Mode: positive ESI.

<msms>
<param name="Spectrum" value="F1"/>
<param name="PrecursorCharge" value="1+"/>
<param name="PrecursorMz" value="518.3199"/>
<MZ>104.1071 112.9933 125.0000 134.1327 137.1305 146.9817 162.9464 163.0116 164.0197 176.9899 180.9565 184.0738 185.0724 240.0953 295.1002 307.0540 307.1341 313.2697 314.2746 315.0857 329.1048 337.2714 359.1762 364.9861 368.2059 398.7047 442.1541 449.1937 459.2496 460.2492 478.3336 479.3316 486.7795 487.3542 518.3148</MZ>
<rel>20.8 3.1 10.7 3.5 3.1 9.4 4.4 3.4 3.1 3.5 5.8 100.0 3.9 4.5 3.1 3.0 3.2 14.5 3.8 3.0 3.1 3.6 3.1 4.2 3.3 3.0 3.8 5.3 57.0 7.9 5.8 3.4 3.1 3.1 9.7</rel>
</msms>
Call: Ion formula C24H50NNaO7P+; adduct and structure open. Class: Glycerophospholipids. (p = 1.00). RT = 354 s.
Assigned peaks: 518.3148: precursor | 459.2496: C21H41NaO7P+ (C3H9N lost) | 146.9817: C2H5NaO4P+ | 104.1071: C5H14NO+

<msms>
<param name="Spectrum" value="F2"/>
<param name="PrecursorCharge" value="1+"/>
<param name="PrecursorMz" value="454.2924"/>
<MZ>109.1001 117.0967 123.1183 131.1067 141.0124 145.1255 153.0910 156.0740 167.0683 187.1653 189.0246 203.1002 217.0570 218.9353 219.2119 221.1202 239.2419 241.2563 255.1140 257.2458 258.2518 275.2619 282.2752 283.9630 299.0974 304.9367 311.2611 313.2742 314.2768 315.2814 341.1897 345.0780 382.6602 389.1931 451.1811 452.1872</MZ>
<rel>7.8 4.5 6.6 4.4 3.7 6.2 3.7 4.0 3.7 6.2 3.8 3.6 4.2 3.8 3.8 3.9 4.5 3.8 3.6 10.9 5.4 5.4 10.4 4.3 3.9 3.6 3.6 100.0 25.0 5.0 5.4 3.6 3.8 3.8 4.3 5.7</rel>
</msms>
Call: LPE 16:0, C21H44NO7P, [M+H]+; lysophosphatidylethanolamine by its class-specific fragments. RT = 341 s.
Assigned peaks: 313.2742: C19H37O3+ | 257.2458: C16H33O2+ | 131.1067: C7H15O2+ | 109.1001: C8H13+

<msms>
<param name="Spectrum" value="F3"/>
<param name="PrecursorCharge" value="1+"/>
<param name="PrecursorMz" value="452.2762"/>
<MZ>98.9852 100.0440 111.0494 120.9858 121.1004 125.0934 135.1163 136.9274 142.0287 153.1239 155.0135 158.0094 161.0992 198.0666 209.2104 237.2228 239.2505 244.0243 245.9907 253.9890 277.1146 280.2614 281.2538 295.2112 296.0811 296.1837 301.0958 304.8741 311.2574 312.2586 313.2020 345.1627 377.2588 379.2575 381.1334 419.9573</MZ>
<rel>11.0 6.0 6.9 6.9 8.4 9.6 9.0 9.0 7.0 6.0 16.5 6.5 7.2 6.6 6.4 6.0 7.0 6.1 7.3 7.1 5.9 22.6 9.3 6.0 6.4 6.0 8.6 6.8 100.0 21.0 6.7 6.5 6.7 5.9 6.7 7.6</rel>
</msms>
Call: [M+H]+ of LPE 16:1, C21H42NO7P (rule-based lipid annotation). RT = 316 s.
Assigned peaks: 379.2575: C19H40O5P+ (C2H3NO2 lost) | 311.2574: C19H35O3+ | 280.2614: C18H34NO+ | 135.1163: C10H15+ | 121.1004: C9H13+ | 98.9852: H4O4P+

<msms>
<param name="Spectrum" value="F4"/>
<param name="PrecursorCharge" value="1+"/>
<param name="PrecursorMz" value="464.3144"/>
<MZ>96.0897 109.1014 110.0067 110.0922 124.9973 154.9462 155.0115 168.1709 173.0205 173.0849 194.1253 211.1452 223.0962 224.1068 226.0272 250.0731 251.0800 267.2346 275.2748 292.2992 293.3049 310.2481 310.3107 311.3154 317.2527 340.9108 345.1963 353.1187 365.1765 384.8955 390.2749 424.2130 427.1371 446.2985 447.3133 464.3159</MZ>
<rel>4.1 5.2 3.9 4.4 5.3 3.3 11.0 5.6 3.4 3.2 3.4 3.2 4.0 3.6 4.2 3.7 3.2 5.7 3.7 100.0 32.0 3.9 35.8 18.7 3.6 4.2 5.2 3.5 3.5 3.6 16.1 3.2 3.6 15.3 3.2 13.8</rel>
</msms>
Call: Tentative: LPE O-18:2 (C23H46NO6P, [M+H]+). Belongs to ether lysophosphatidylethanolamine. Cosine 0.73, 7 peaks. RT = 382 s.
Assigned peaks: 464.3159: precursor | 446.2985: C23H45NO5P+ (H2O lost) | 390.2749: C20H41NO4P+ (C3H6O2 lost) | 310.3107: C20H40NO+ | 292.2992: C20H38N+ | 173.0205: C3H10O6P+

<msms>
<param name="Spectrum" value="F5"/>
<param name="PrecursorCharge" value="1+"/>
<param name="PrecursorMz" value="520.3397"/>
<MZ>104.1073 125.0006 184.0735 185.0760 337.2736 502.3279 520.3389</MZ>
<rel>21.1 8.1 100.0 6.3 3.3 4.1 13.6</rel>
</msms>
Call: Lipid: LPC 18:2 (C26H50NO7P, [M+H]+). RT = 338 s.
Assigned peaks: 520.3389: precursor | 502.3279: C26H49NO6P+ (H2O lost) | 184.0735: C5H15NO4P+ | 125.0006: C2H6O4P+ | 104.1073: C5H14NO+

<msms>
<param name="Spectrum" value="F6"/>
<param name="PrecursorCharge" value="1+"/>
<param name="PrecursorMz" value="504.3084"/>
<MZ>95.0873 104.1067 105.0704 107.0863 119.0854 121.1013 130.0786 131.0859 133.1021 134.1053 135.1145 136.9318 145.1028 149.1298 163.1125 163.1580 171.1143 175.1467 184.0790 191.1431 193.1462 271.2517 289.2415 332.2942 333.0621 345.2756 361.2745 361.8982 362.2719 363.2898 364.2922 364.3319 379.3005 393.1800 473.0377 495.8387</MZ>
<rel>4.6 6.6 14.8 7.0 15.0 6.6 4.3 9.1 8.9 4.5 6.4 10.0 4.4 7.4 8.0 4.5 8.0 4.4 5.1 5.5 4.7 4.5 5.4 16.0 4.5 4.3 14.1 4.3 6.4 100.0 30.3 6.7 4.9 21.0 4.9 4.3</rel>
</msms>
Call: Ion formula C25H47NO7P+; adduct and structure open. Class: Glycerophospholipids. (p = 0.98). RT = 350 s.
Assigned peaks: 363.2898: C23H39O3+ | 361.2745: C23H37O3+ | 345.2756: C23H37O2+ | 332.2942: C22H38NO+ | 191.1431: C13H19O+ | 175.1467: C13H19+ | 163.1125: C11H15O+ | 133.1021: C10H13+ | 131.0859: C10H11+ | 121.1013: C9H13+ | 119.0854: C9H11+ | 107.0863: C8H11+ | 105.0704: C8H9+ | 104.1067: C5H14NO+

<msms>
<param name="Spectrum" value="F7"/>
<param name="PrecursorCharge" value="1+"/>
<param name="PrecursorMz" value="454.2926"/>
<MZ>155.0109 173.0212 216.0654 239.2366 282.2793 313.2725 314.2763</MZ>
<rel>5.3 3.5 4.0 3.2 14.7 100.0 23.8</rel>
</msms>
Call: lysophosphatidylethanolamine; LPE 16:0; C21H44NO7P; [M+H]+. RT = 350 s.
Assigned peaks: 313.2725: C19H37O3+ | 282.2793: C18H36NO+

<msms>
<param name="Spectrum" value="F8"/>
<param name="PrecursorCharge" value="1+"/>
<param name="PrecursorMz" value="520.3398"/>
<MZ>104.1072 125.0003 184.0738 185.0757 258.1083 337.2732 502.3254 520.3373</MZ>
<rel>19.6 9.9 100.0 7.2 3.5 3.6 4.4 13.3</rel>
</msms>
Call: Level 3: LPC 18:2 | C26H50NO7P | [M+H]+. The chain is known only by its carbons and double bonds. RT = 340 s.
Assigned peaks: 520.3373: precursor | 502.3254: C26H49NO6P+ (H2O lost) | 125.0003: C2H6O4P+ | 104.1072: C5H14NO+

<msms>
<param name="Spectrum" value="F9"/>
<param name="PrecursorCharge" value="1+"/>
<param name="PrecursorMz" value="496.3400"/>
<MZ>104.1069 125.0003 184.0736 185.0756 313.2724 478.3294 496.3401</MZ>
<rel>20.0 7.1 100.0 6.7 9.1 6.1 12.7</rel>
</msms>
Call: Level 3: LPC 16:0 | C24H50NO7P | [M+H]+. The spectrum gives chain length, not branching or attachment site. RT = 351 s.
Assigned peaks: 496.3401: precursor | 478.3294: C24H49NO6P+ (H2O lost) | 313.2724: C19H37O3+ | 125.0003: C2H6O4P+ | 104.1069: C5H14NO+

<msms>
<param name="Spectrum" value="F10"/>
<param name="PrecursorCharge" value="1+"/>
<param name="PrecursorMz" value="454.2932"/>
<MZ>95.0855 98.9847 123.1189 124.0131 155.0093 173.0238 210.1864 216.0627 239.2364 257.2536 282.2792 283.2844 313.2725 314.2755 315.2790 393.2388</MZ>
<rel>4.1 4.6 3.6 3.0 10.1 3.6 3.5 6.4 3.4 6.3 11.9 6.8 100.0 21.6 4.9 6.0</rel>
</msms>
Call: Level 3: LPE 16:0 | C21H44NO7P | [M+H]+. Branching and the place of the chain on the backbone are not determined. RT = 352 s.
Assigned peaks: 393.2388: C19H38O6P+ (C2H7NO lost) | 313.2725: C19H37O3+ | 282.2792: C18H36NO+ | 216.0627: C5H15NO6P+ | 155.0093: C3H8O5P+ | 98.9847: H4O4P+ | 95.0855: C7H11+

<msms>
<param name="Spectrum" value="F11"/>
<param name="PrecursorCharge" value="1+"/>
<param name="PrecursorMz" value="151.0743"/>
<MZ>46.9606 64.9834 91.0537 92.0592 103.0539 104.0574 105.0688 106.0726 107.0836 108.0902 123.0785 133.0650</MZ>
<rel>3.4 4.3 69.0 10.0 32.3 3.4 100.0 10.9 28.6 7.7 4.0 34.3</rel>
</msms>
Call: C9H11O2+; most likely C9H10O2 as [M+H]+. No structure assigned. Class: Benzene and substituted derivatives. (p = 0.99). RT = 206 s.
Assigned peaks: 133.0650: C9H9O+ (H2O lost) | 105.0688: C8H9+ (CH2O2 lost) | 103.0539: C8H7+ (CH4O2 lost) | 91.0537: C7H7+ (C2H4O2 lost)
Ranked candidates for C9H10O2 [M+H]+: 3,5-dimethylbenzoic acid, Cc1cc(C)cc(C(=O)O)c1: 0.12 | 3,4-Dimethylbenzoic acid, Cc1ccc(C(=O)O)cc1C: 0.05 | 2,4-dimethylbenzoic acid, Cc1ccc(C(=O)O)c(C)c1: 0.04 | none of these: 0.79

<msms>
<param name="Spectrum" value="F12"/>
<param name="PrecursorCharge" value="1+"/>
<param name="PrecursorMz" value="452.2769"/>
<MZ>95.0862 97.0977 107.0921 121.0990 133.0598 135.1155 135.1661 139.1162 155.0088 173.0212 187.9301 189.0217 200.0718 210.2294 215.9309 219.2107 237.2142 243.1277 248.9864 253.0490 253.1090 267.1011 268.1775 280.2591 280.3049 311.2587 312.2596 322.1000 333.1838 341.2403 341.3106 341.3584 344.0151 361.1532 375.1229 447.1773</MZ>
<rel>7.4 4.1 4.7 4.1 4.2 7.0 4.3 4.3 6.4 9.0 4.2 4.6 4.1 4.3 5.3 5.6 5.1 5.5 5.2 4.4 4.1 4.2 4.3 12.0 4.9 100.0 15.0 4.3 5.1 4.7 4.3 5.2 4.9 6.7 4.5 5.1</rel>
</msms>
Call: Fragments are those of a lysophosphatidylethanolamine. Mass fits LPE 16:1, C21H42NO7P, as [M+H]+. RT = 314 s.
Assigned peaks: 311.2587: C19H35O3+ | 219.2107: C16H27+ | 173.0212: C3H10O6P+ | 155.0088: C3H8O5P+ | 135.1155: C10H15+ | 95.0862: C7H11+

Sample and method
Organism or sample type: Homo sapiens
Instrument: maXis
Sample: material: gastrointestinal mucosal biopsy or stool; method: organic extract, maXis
Study: Human dataset
